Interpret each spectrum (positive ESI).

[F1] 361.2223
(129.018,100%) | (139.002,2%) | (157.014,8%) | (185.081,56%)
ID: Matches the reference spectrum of Tributyl citrate. Formula C18H32O7, ion [M+H]+, structure CCCCOC(=O)CC(O)(CC(=O)OCCCC)C(=O)OCCCC. Retention 1.6 min.
Peaks: m/z 185.081 C9H13O4+ | m/z 157.014 C6H5O5+ | m/z 129.018 C5H5O4+

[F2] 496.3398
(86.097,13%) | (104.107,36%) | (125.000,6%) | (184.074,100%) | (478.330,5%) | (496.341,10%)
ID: Fragments are those of a lysophosphatidylcholine. Mass fits LPC 16:0, C24H50NO7P, as [M+H]+. Retention 10.1 min.
Peaks: m/z 496.341 C24H51NO7P+ precursor | m/z 478.330 C24H49NO6P+ | m/z 184.074 C5H15NO4P+ | m/z 125.000 C2H6O4P+ | m/z 104.107 C5H14NO+ | m/z 86.097 C5H12N+

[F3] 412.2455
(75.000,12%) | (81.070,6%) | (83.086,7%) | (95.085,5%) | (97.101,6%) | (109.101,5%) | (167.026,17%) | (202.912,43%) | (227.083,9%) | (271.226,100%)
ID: Level 3: LPE 13:0 | C18H38NO7P | [M+H]+. Branching and the place of the chain on the backbone are not determined. Retention 9.1 min.
Peaks: m/z 271.226 C16H31O3+ | m/z 109.101 C8H13+ | m/z 97.101 C7H13+ | m/z 95.085 C7H11+ | m/z 83.086 C6H11+ | m/z 81.070 C6H9+

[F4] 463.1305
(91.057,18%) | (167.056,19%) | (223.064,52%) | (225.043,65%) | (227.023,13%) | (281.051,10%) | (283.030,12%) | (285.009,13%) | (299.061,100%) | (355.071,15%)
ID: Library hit: CC1CN(c2ccc(OC(F)(F)F)cc2)CC(C)N1S(=O)(=O)c1cccc2c1CC(C(=O)O)C2; C23H25F3N2O5S; [M+H-2H2O]+. Retention 11.0 min.
Peaks: m/z 299.061 C16H13NO3S+• | m/z 283.030 C15H9NO3S+• | m/z 91.057 C4H11S+

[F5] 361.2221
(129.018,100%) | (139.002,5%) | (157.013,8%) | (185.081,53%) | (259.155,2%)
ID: Neutral formula C18H32O7 ([M+H]+); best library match Tributyl citrate, SMILES CCCCOC(=O)CC(O)(CC(=O)OCCCC)C(=O)OCCCC. No standard was run, so an isomer is possible. Class: Organic acids and derivatives / Carboxylic acids and derivatives. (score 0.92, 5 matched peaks). Retention 1.3 min.
Peaks: m/z 185.081 C9H13O4+ | m/z 157.013 C6H5O5+ | m/z 129.018 C5H5O4+

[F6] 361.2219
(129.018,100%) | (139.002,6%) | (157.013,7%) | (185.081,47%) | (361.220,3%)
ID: Neutral formula C18H32O7 ([M+H]+); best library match Tributyl citrate, SMILES CCCCOC(=O)CC(O)(CC(=O)OCCCC)C(=O)OCCCC. A positional isomer or stereoisomer could give the same spectrum. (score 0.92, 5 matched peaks). Retention 1.8 min.
Peaks: m/z 361.220 C18H33O7+ precursor | m/z 185.081 C9H13O4+ | m/z 157.013 C6H5O5+ | m/z 129.018 C5H5O4+

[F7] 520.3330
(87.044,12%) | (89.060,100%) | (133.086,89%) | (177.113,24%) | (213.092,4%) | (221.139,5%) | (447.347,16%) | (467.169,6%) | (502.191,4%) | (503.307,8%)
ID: C22H46O12, [M+NH4]+: undecaethylene glycol or an isomer (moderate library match). O(CCOCCOCCO)CCOCCOCCOCCOCCOCCOCCOCCO. Belongs to Organic oxygen compounds > Organooxygen compounds. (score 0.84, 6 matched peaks). Retention 4.4 min.
Peaks: m/z 503.307 C22H47O12+ | m/z 221.139 C10H21O5+ | m/z 177.113 C8H17O4+ | m/z 133.086 C6H13O3+ | m/z 89.060 C4H9O2+ | m/z 87.044 C4H7O2+

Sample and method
Source given for the study: environmental samples
MS platform: Q Exactive
Preparation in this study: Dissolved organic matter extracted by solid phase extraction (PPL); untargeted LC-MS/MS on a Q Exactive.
Extract: solid phase extraction PPL
Material: coral reef dissolved organic matter (PPL extract)
Setting: coral reef incubation experiment
Study: Coral reef DOM - REACTOME Hawaii 2017
Accession: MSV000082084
